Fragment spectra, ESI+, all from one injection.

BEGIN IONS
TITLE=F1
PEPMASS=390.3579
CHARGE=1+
390.3582 999 precursor
372.3486 22
328.3212 372 C20H42NO2+ loss of C2H6O2
284.2949 228 C18H38NO+
266.2843 11
240.2685 14
146.1176 44 C7H16NO2+
132.1019 38 C6H14NO2+
113.0598 5
102.0914 23 C5H12NO+
88.0758 32 C4H10NO+
86.0966 9
84.0810 7
END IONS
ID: Best ion formula, uncertain: C22H48NO4+. Estimated probability 0.60. Elutes at 9.6 min.
Ranked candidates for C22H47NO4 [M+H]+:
- CCCCCCCCCCCCCCN(CCOCCO)CCOCCO (0.26)
- none of these (0.74)

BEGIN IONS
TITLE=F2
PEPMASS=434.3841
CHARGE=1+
434.3842 999 precursor
416.3736 108 C24H50NO4+ loss of H2O
372.3470 30
328.3211 66 C20H42NO2+
284.2948 851 C18H38NO+
240.2685 10
102.0913 96 C5H12NO+
89.0598 9
88.0758 101 C4H10NO+
END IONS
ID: Ion C24H52NO5+, likely [M+H]+ of C24H51NO5; structure open. Estimated probability 0.94. Elutes at 9.6 min.
Ranked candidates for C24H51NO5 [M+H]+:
- CCCCCCCCCCCCCCN(CCO)CCOCCOCCOCCO (0.30)
- CCCCCCCCCCCCCCN(CCOCCO)CCOCCOCCO (in silico) (0.08)
- none of these (0.62)

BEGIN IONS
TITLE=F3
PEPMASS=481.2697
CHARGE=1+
481.2695 23 precursor
463.2573 22
409.2570 101
272.1652 33
262.1799 19
244.1696 173 C16H22NO+
210.1126 999 C11H16NO3+
192.1019 95 C11H14NO2+
185.0772 25
184.0735 99
175.0756 39
174.0914 197 C11H12NO+
157.0650 23
133.1009 16
133.0651 28
131.0854 16
129.0699 68 C10H9+
125.0962 185 C8H13O+
120.0809 338 C8H10N+
109.1014 16
109.0647 18
107.0854 19
105.0700 82 C8H9+
104.1072 37
97.1013 27
91.0542 72 C7H7+
88.0394 22
81.0700 24
END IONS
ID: Ion formula C28H37N2O5+; adduct and structure open. Estimated probability 0.96. Elutes at 9.7 min.

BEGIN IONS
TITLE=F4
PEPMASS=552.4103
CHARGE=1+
446.3477 52 C24H48NO6+
402.3216 96 C22H44NO5+
358.2953 122 C20H40NO4+
327.2015 192 C14H31O8+
314.2690 83 C18H36NO3+
283.1752 142 C12H27O7+
239.1490 291 C10H23O6+
209.1901 33
195.1227 339 C8H19O5+
191.1794 268 C14H23+
177.1122 130 C8H17O4+
153.1274 61 C10H17O+
151.0966 98 C6H15O4+
149.1326 114 C11H17+
135.1168 999 C10H15+
133.0859 527 C6H13O3+
125.0961 26
123.1168 26
121.1012 239 C9H13+
119.0855 60 C9H11+
109.1012 111 C8H13+
107.0855 282 C8H11+
95.0856 137 C7H11+
93.0699 131 C7H9+
91.0542 30
89.0598 657 C4H9O2+
83.0857 129 C6H11+
79.0544 26
END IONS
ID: Best ion formula, uncertain: C28H58NO9+. Estimated probability 0.64. Elutes at 9.8 min.

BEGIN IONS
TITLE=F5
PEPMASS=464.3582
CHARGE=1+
429.2584 62
383.2470 75
323.2593 76
239.1490 493 C10H23O6+
226.2168 463 C14H28NO+
209.1902 57 C14H25O+
195.1228 779 C8H19O5+
191.1796 259 C14H23+
177.1122 75
153.1277 99 C10H17O+
151.0967 152 C6H15O4+
149.1327 122 C11H17+
135.1169 999 C10H15+
133.0860 432
125.0963 93 C8H13O+
123.1170 54 C9H15+
121.1012 262 C9H13+
119.0856 90 C9H11+
111.0806 45 C7H11O+
109.1013 210 C8H13+
107.0856 265 C8H11+
105.0699 46 C8H9+
97.0649 59 C6H9O+
95.0856 258 C7H11+
93.0700 130 C7H9+
89.0598 579
83.0858 167 C6H11+
81.0700 68 C6H9+
END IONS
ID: Ion formula C24H50NO7+; adduct and structure open. Estimated probability 0.90. Elutes at 9.9 min.

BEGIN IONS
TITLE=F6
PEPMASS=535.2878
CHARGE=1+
535.2883 999 precursor
177.0907 22 C11H13O2+
175.1122 24 C12H15O+
163.1121 22 C11H15O+
163.0756 25 C10H11O2+
161.0960 31 C11H13O+
149.0967 22 C10H13O+
147.1172 34 C11H15+
145.1015 24 C11H13+
135.1172 22 C10H15+
135.0812 57 C9H11O+
133.1018 24 C10H13+
123.1171 29 C9H15+
121.1015 46 C9H13+
119.0857 35 C9H11+
111.0808 24 C7H11O+
109.1013 46 C8H13+
109.0649 26 C7H9O+
107.0858 39 C8H11+
105.0700 22 C8H9+
100.0473 108
99.0441 434 C5H7O2+
97.0650 47 C6H9O+
95.0858 57 C7H11+
95.0493 36 C6H7O+
93.0702 43 C7H9+
83.0860 24 C6H11+
81.0703 52 C6H9+
END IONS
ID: Ion C27H44NaO9+, likely [M+Na]+ of C27H44O9; structure open. Another ion of the same compound would help confirm this. Estimated probability 0.90. Elutes at 10.0 min.

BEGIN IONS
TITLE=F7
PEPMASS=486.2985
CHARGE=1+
361.2739 999 C23H37O3+
314.2772 599
313.2737 130 C19H37O3+
269.2269 97 C20H29+
203.1794 186 C15H23+
182.0577 290 C5H13NO4P+
171.1163 97 C13H15+
157.1014 106 C12H13+
147.1167 117 C11H15+
145.1010 84 C11H13+
143.0856 73 C11H11+
135.1168 83 C10H15+
133.1012 203 C10H13+
131.0855 147 C10H11+
129.0546 141 C6H9O3+
121.1012 164 C9H13+
119.0855 279 C9H11+
117.0699 93 C9H9+
109.1012 159 C8H13+
107.0855 181 C8H11+
105.0699 179 C8H9+
97.0647 83 C6H9O+
95.0856 312 C7H11+
93.0699 242 C7H9+
91.0542 286 C7H7+
89.0598 72
81.0701 279 C6H9+
79.0544 217 C6H7+
END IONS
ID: Ion C25H45NO6P+, likely [M+H]+ of C25H44NO6P; structure open. Estimated probability 0.92. Elutes at 10.0 min.

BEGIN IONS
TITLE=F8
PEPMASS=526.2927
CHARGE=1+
385.2739 999 C25H37O3+
171.1170 34
161.1326 35
161.0963 31
159.1168 70 C12H15+
157.1013 54 C12H13+
147.1167 50 C11H15+
145.1009 81 C11H13+
143.0858 39
135.1169 41 C10H15+
135.0805 49 C9H11O+
133.1011 111 C10H13+
131.0856 120 C10H11+
129.0699 35
121.1011 76 C9H13+
119.0856 122 C9H11+
117.0699 72 C9H9+
109.1014 63 C8H13+
107.0856 109 C8H11+
105.0699 134 C8H9+
101.0598 102 C5H9O2+
95.0856 125 C7H11+
95.0492 50 C6H7O+
93.0699 188 C7H9+
91.0540 206 C7H7+
83.0857 32
81.0700 145 C6H9+
79.0544 161 C6H7+
END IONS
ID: Level 3: LPE 22:6 | C27H44NO7P | [M+H]+. Elutes at 10.0 min.

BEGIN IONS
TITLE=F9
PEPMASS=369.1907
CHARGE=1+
351.2340 96
337.1998 312
277.1436 874 C16H21O4+ loss of C3H8O3
249.1483 779 C15H21O3+
245.1166 123
231.1376 193 C15H19O2+
221.1537 131 C14H21O2+
217.1224 999 C14H17O2+
203.1064 95 C13H15O2+
199.1116 205 C14H15O+
189.1275 649 C13H17O+
175.1118 148 C12H15O+
175.0755 138 C11H11O2+
171.1170 193 C13H15+
161.1326 277 C12H17+
147.1164 120 C11H15+
133.1013 124 C10H13+
131.0858 119 C10H11+
121.1014 163 C9H13+
119.0855 147 C9H11+
109.1010 116 C8H13+
109.0649 87 C7H9O+
107.0855 179 C8H11+
105.0697 113 C8H9+
95.0857 176 C7H11+
93.0701 112 C7H9+
91.0541 88 C7H7+
81.0701 157 C6H9+
END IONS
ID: Ion C19H29O7+, likely [M+H]+ of C19H28O7; structure open. Estimated probability 0.96. Elutes at 10.0 min.

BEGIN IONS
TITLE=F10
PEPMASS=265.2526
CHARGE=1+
265.2527 999 precursor
247.2418 348 C18H31+ loss of H2O
226.0434 66
177.1638 44 C13H21+ loss of C5H12O
165.1635 31 C12H21+
163.1482 92 C12H19+
153.1276 34 C10H17O+
151.1482 64 C11H19+
149.1324 184 C11H17+
137.1325 62 C10H17+
135.1169 284 C10H15+
125.1322 46 C9H17+
125.0964 33 C8H13O+
123.1171 105 C9H15+
121.1012 277 C9H13+
111.1167 146 C8H15+
111.0803 95 C7H11O+
109.1011 243 C8H13+
107.0855 133 C8H11+
99.0804 35 C6H11O+
97.1012 361 C7H13+
97.0646 90 C6H9O+
95.0855 398 C7H11+
93.0699 162 C7H9+
85.1013 74 C6H13+
83.0857 350 C6H11+
81.0701 365 C6H9+
79.0544 80 C6H7+
END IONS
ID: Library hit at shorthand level: FA 18:1 | C18H34O2 | [M+H-H2O]+. Elutes at 11.2 min.

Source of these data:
Source given for the study: environmental samples
Mass spectrometer: Q Exactive
Study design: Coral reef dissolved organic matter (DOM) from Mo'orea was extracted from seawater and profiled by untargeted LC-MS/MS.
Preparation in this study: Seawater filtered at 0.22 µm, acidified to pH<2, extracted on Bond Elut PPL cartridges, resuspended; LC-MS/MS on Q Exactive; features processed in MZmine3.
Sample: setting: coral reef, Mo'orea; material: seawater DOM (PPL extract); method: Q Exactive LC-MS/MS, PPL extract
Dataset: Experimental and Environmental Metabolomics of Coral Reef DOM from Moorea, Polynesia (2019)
